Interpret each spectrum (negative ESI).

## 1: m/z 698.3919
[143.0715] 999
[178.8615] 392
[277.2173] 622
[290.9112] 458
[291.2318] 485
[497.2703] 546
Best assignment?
No annotation. CE 27.5.

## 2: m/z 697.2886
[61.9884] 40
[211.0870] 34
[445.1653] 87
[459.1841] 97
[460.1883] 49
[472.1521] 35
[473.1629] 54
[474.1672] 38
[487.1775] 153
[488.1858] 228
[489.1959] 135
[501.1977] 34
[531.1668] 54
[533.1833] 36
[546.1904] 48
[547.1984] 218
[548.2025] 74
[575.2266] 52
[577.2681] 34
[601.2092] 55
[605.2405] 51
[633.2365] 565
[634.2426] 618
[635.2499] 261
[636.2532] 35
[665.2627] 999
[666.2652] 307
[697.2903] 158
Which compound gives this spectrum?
Unknown. CE 27.5.

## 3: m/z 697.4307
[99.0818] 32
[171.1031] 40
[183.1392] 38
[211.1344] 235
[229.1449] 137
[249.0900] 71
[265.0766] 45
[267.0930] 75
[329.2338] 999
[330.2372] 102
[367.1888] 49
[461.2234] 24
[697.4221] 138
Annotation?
Not annotated. CE 27.5.

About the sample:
Organism listed for the study: Platycodon grandiflorus
MS platform: Q Exactive
Data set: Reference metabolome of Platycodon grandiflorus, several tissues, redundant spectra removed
